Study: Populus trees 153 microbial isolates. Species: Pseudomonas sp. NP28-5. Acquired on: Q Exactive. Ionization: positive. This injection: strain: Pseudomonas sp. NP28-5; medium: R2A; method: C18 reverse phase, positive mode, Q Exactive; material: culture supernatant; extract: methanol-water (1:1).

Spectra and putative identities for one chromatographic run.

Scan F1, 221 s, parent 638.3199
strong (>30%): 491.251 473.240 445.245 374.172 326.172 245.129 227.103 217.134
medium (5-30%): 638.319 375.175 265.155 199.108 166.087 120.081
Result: C33H44N5O8+; most likely C33H43N5O8 as [M+H]+. No structure assigned. (p = 1.00).
Candidates for C33H43N5O8 [M+H]+, with the chance of each: CC(C)C(NC(=O)C(CCC(=O)O)NC(=O)C1CCCN1C(=O)C(N)Cc1ccccc1)C(=O)NC(Cc1ccccc1)C(=O)O (in silico) 0.22 | other 0.78
Assigned peaks: 638.319 precursor | 491.251 C24H35N4O7+ | 473.240 C24H33N4O6+ | 445.245 C23H33N4O5+ | 374.172 C19H24N3O5+ | 326.172 C15H24N3O5+ | 265.155 C14H21N2O3+ | 245.129 C14H17N2O2+ | 227.103 C10H15N2O4+ | 217.134 C13H17N2O+ | 199.108 C9H15N2O3+ | 166.087 C9H12NO2+ | 120.081 C8H10N+

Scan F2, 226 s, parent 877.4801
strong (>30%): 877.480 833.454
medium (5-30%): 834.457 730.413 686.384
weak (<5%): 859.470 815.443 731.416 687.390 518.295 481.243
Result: C43H66N8NaO10+; most likely C43H66N8O10 as [M+Na]+. No structure assigned. (p = 0.97).
Assigned peaks: 877.480 precursor | 686.384 C32H53N7NaO8+

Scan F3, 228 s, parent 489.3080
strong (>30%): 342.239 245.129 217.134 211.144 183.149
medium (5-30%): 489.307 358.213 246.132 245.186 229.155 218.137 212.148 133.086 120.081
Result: C26H41N4O5+; most likely C26H40N4O5 as [M+H]+. No structure assigned. Class: Polypeptides. (p = 1.00).
Assigned peaks: 489.307 precursor | 358.213 C20H28N3O3+ | 342.239 C17H32N3O4+ | 245.186 C12H25N2O3+ | 245.129 C14H17N2O2+ | 229.155 C11H21N2O3+ | 217.134 C13H17N2O+ | 211.144 C11H19N2O2+ | 183.149 C10H19N2O+ | 120.081 C8H10N+

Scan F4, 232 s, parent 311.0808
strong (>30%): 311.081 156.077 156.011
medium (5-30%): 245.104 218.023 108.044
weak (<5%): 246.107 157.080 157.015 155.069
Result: C12H14N4O4S, seen as [M+H]+. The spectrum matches Sulfadimethoxine, COc1cc(NS(=O)(=O)c2ccc(N)cc2)nc(OC)n1 (MSI level 2). Belongs to Benzenoids / Benzene and substituted derivatives.
Assigned peaks: 311.081 precursor | 245.104 C12H13N4O2+ | 218.023 C6H8N3O4S+ (*S(=O)(=O)Nc1cc(OC)nc(OC)n1) | 156.077 C6H10N3O2+ (*Nc1cc(OC)nc(OC)n1) | 156.011 C6H6NO2S+ (*S(=O)(=O)c1ccc(N)cc1) | 108.044 C6H6NO+

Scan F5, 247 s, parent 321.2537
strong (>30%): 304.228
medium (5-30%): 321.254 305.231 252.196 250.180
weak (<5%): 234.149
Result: Composition C19H33N2O2+; not identified further. (p = 0.97).
Assigned peaks: 321.254 precursor | 304.228 C19H30NO2+ | 252.196 C15H26NO2+ | 250.180 C15H24NO2+

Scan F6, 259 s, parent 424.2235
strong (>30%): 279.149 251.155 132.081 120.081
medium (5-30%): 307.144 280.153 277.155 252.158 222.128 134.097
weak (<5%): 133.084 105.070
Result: C24H30N3O4+; most likely C24H29N3O4 as [M+H]+. No structure assigned. Class: Carboxylic acids and derivatives. (p = 0.85).
Assigned peaks: 307.144 C19H19N2O2+ | 279.149 C18H19N2O+ | 277.155 C15H21N2O3+ | 251.155 C17H19N2+ | 222.128 C16H16N+ | 134.097 C9H12N+ | 132.081 C9H10N+ | 120.081 C8H10N+

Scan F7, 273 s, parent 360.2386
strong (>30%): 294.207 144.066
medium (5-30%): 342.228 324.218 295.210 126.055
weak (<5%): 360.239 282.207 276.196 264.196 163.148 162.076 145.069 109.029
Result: Composition C18H34NO6+; not identified further. (p = 1.00).
Assigned peaks: 360.239 precursor | 342.228 C18H32NO5+ | 324.218 C18H30NO4+ | 294.207 C17H28NO3+ | 276.196 C17H26NO2+ | 144.066 C6H10NO3+ | 126.055 C6H8NO2+

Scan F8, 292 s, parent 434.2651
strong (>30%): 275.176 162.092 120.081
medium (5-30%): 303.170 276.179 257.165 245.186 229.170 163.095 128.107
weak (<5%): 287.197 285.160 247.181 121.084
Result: C23H36N3O5+; most likely C23H35N3O5 as [M+H]+. No structure assigned. (p = 0.99).
Assigned peaks: 303.170 C17H23N2O3+ | 275.176 C16H23N2O2+ | 257.165 C16H21N2O+ | 245.186 C12H25N2O3+ | 229.170 C15H21N2+ | 162.092 C10H12NO+ | 128.107 C7H14NO+ | 120.081 C8H10N+

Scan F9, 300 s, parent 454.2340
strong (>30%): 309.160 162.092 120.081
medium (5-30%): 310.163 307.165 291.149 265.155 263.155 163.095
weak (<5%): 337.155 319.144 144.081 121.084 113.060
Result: C25H32N3O5+; most likely C25H31N3O5 as [M+H]+. No structure assigned. Class: Carboxylic acids and derivatives. (p = 0.97).
Candidates for C25H31N3O5 [M+H]+, with the chance of each: CC(C)C(NC(=O)C(Cc1ccccc1)NC(=O)C(Cc1ccccc1)NCC=O)C(=O)O (in silico) 0.13 | CC(=O)NC(Cc1ccccc1)C(=O)NC(Cc1ccccc1)C(=O)NC(C(=O)O)C(C)C (in silico) 0.04 | other 0.83
Assigned peaks: 337.155 C20H21N2O3+ | 309.160 C19H21N2O2+ | 307.165 C16H23N2O4+ | 291.149 C19H19N2O+ | 265.155 C14H21N2O3+ | 263.155 C18H19N2+ | 162.092 C10H12NO+ | 144.081 C10H10N+ | 120.081 C8H10N+

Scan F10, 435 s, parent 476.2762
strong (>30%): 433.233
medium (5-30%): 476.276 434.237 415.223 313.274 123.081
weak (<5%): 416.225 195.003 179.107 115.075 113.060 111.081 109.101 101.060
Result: [M+Na]+ of C21H44NO7P. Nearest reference: LPE 16:0; the fit is partial. Compound class: lysophosphatidylethanolamine.
Assigned peaks: 476.276 precursor | 433.233 C19H39NaO7P+ | 415.223 C19H37NaO6P+ | 313.274 C19H37O3+ | 195.003 C3H9NaO6P+

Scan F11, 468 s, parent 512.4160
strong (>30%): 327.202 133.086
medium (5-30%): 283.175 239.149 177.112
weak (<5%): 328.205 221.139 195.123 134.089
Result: C26H58NO8+; most likely C26H54O8 as [M+NH4]+. No structure assigned. (p = 0.96).
Candidates for C26H54O8 [M+NH4]+, with the chance of each: Dodecylheptaglycol, CCCCCCCCCCCCOCCOCCOCCOCCOCCOCCOCCO 0.38 | CCCCCCCCCCC(C)OCCOCCOCCOCCOCCOCCOCCO (in silico) 0.04 | CCCCCCCC(CCCC)OCCOCCOCCOCCOCCOCCOCCO 0.04 | other 0.54
Assigned peaks: 327.202 C14H31O8+ | 283.175 C12H27O7+ | 239.149 C10H23O6+ | 177.112 C8H17O4+ | 133.086 C6H13O3+

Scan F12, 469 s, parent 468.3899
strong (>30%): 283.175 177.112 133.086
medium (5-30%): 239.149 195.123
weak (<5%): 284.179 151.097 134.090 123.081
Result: C24H54NO7+; most likely C24H50O7 as [M+NH4]+. No structure assigned. (p = 0.96).
Candidates for C24H50O7 [M+NH4]+, with the chance of each: Hexaethylene glycol monododecyl ether, CCCCCCCCCCCCOCCOCCOCCOCCOCCOCCO 0.30 | CCCCCCCCCCC(C)OCCOCCOCCOCCOCCOCCO (in silico) 0.07 | CC(C)CC(C)CC(CC(C)C)OCCOCCOCCOCCOCCOCCO 0.07 | other 0.56
Assigned peaks: 283.175 C12H27O7+ | 239.149 C10H23O6+ | 195.123 C8H19O5+

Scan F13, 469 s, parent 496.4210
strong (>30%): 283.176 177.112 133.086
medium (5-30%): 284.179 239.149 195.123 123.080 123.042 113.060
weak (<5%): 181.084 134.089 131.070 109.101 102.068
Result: C26H58NO7+; most likely C26H54O7 as [M+NH4]+. No structure assigned. Class: Organooxygen compounds. (p = 0.91).
Candidates for C26H54O7 [M+NH4]+, with the chance of each: 3,6,9,12,15,18-Hexaoxadotriacontan-1-ol, CCCCCCCCCCCCCCOCCOCCOCCOCCOCCOCCO 0.43 | CCCCCCCCCCCCC(C)OCCOCCOCCOCCOCCOCCO (in silico) 0.07 | other 0.50
Assigned peaks: 283.176 C12H27O7+ | 239.149 C10H23O6+ | 195.123 C8H19O5+ | 131.070 C6H11O3+ | 123.080 C8H11O+ | 113.060 C6H9O2+ | 109.101 C8H13+

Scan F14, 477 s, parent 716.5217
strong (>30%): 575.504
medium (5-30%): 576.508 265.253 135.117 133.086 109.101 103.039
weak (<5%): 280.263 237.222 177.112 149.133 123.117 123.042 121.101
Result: PE 34:2, C39H74NO8P, [M+H]+; phosphatidylethanolamine by its class-specific fragments.
Assigned peaks: 575.504 C37H67O4+ | 265.253 C18H33O+ | 237.222 C16H29O+ | 135.117 C10H15+ | 121.101 C9H13+ | 109.101 C8H13+ | 103.039 C4H7O3+

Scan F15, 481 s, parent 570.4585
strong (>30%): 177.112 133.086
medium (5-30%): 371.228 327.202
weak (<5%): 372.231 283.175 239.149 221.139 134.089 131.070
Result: C29H64NO9+; most likely C29H60O9 as [M+NH4]+. No structure assigned. Class: Organooxygen compounds. (p = 0.92).
Candidates for C29H60O9 [M+NH4]+, with the chance of each: CCCCCCCCCCCC(C)OCCOCCOCCOCCOCCOCCOCCOCCO 0.27 | CCCCCCCCCCCCCOCCOCCOCCOCCOCCOCCOCCOCCO 0.18 | other 0.55
Assigned peaks: 371.228 C16H35O9+ | 327.202 C14H31O8+ | 221.139 C10H21O5+ | 177.112 C8H17O4+ | 133.086 C6H13O3+

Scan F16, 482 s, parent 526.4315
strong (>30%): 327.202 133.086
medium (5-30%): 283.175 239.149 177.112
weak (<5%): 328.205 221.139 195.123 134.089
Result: C27H60NO8+; most likely C27H56O8 as [M+NH4]+. No structure assigned. Class: Organooxygen compounds. (p = 0.98).
Candidates for C27H56O8 [M+NH4]+, with the chance of each: CCCCCCCCCCCCCOCCOCCOCCOCCOCCOCCOCCO 0.17 | CCCCCCCCCCCC(C)OCCOCCOCCOCCOCCOCCOCCO (in silico) 0.09 | other 0.74
Assigned peaks: 327.202 C14H31O8+ | 283.175 C12H27O7+ | 239.149 C10H23O6+

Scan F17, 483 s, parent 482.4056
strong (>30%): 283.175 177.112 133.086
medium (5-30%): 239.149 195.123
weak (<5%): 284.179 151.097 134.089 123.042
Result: C25H56NO7+; most likely C25H52O7 as [M+NH4]+. No structure assigned. Class: Organooxygen compounds. (p = 0.90).
Candidates for C25H52O7 [M+NH4]+, with the chance of each: CCCCCCCCCCCCCOCCOCCOCCOCCOCCOCCO 0.24 | CCCCCCCCCCCC(C)OCCOCCOCCOCCOCCOCCO (in silico) 0.08 | other 0.68
Assigned peaks: 283.175 C12H27O7+ | 239.149 C10H23O6+ | 195.123 C8H19O5+

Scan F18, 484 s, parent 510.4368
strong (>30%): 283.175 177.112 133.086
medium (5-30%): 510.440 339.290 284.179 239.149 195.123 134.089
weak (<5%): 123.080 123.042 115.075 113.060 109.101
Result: C27H60NO7+; most likely C27H56O7 as [M+NH4]+. No structure assigned. (p = 0.91).
Candidates for C27H56O7 [M+NH4]+, with the chance of each: CCCCCCCCCCCCCCCOCCOCCOCCOCCOCCOCCO 0.33 | CCCCCCCCCCCCCC(C)OCCOCCOCCOCCOCCOCCO (in silico) 0.06 | other 0.61
Assigned peaks: 510.440 precursor | 283.175 C12H27O7+ | 239.149 C10H23O6+ | 195.123 C8H19O5+ | 123.080 C8H11O+

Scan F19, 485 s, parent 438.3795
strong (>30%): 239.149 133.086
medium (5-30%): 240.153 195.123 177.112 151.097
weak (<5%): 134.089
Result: C23H52NO6+; most likely C23H48O6 as [M+NH4]+. No structure assigned. Class: Organooxygen compounds. (p = 0.92).
Candidates for C23H48O6 [M+NH4]+, with the chance of each: 2-[2-[2-[2-(2-tridecoxyethoxy)ethoxy]ethoxy]ethoxy]ethanol, CCCCCCCCCCCCCOCCOCCOCCOCCOCCO 0.13 | CCCCCCCCCCCC(C)OCCOCCOCCOCCOCCO (in silico) 0.12 | other 0.75
Assigned peaks: 239.149 C10H23O6+ | 195.123 C8H19O5+ | 151.097 C6H15O4+

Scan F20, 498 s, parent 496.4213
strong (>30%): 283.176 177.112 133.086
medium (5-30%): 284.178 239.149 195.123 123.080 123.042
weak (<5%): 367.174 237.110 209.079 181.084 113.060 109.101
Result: C26H58NO7+; most likely C26H54O7 as [M+NH4]+. No structure assigned. Class: Organooxygen compounds. (p = 0.92).
Candidates for C26H54O7 [M+NH4]+, with the chance of each: 3,6,9,12,15,18-Hexaoxadotriacontan-1-ol, CCCCCCCCCCCCCCOCCOCCOCCOCCOCCOCCO 0.43 | CCCCCCCCCCCCC(C)OCCOCCOCCOCCOCCOCCO (in silico) 0.07 | other 0.50
Assigned peaks: 283.176 C12H27O7+ | 239.149 C10H23O6+ | 195.123 C8H19O5+ | 123.080 C8H11O+ | 113.060 C6H9O2+

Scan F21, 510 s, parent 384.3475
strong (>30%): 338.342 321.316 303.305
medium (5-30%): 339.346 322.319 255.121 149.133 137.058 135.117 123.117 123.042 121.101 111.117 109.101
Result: C23H46NO3+; most likely C23H45NO3 as [M+H]+. No structure assigned. (p = 0.98).
Assigned peaks: 338.342 C22H44NO+ | 321.316 C22H41O+ | 303.305 C22H39+ | 149.133 C11H17+ | 135.117 C10H15+ | 123.117 C9H15+ | 121.101 C9H13+ | 111.117 C8H15+ | 109.101 C8H13+

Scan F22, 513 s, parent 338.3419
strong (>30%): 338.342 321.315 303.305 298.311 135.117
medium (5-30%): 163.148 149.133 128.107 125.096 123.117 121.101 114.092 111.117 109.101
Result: Composition C22H44NO+; not identified further. (p = 1.00).
Assigned peaks: 338.342 precursor | 321.315 C22H41O+ | 303.305 C22H39+ | 298.311 C19H40NO+ | 163.148 C12H19+ | 149.133 C11H17+ | 135.117 C10H15+ | 128.107 C7H14NO+ | 125.096 C8H13O+ | 123.117 C9H15+ | 121.101 C9H13+ | 114.092 C6H12NO+ | 111.117 C8H15+ | 109.101 C8H13+

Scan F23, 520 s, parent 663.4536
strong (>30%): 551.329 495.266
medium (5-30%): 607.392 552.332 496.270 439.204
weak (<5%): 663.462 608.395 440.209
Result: Tris(2,4-di-tert-butylphenyl)phosphate, C42H63O4P, [M+H]+, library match (level 2). SMILES CC(C)(C)c1ccc(OP(=O)(Oc2ccc(C(C)(C)C)cc2C(C)(C)C)Oc2ccc(C(C)(C)C)cc2C(C)(C)C)c(C(C)(C)C)c1. Compound class: Organic acids and derivatives / Organic phosphoric acids and derivatives.
Assigned peaks: 663.462 precursor | 607.392 C38H56O4P+ | 551.329 C34H48O4P+ | 495.266 C30H40O4P+ | 439.204 C26H32O4P+

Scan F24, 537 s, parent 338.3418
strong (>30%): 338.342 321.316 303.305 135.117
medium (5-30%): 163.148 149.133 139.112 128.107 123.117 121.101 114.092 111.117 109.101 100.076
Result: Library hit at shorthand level: FA 22:1 amide | C22H43NO | [M+H]+.
Assigned peaks: 338.342 precursor | 321.316 C22H41O+ | 303.305 C22H39+ | 163.148 C12H19+ | 149.133 C11H17+ | 139.112 C9H15O+ | 135.117 C10H15+ | 128.107 C7H14NO+ | 123.117 C9H15+ | 121.101 C9H13+ | 114.092 C6H12NO+ | 111.117 C8H15+ | 109.101 C8H13+

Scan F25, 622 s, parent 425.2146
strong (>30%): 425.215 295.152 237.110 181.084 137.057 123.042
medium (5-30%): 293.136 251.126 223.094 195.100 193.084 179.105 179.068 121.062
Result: C20H34NaO8+; most likely C20H34O8 as [M+Na]+. No structure assigned. (p = 0.90).
Assigned peaks: 425.215 precursor | 295.152 C14H24NaO5+ | 293.136 C14H22NaO5+ | 251.126 C12H20NaO4+ | 237.110 C11H18NaO4+ | 223.094 C10H16NaO4+ | 195.100 C9H16NaO3+ | 193.084 C9H14NaO3+ | 181.084 C8H14NaO3+ | 179.105 C9H16NaO2+ | 179.068 C8H12NaO3+ | 137.057 C6H10NaO2+ | 123.042 C5H8NaO2+ | 121.062 C6H10NaO+

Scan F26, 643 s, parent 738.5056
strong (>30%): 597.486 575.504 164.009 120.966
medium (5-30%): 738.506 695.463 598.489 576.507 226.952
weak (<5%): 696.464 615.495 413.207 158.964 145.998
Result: C39H74NNaO8P+; most likely C39H74NO8P as [M+Na]+. No structure assigned. Class: Glycerophospholipids. (p = 0.93).
Assigned peaks: 738.506 precursor | 695.463 C37H69NaO8P+ | 575.504 C37H67O4+ | 164.009 C2H8NNaO4P+
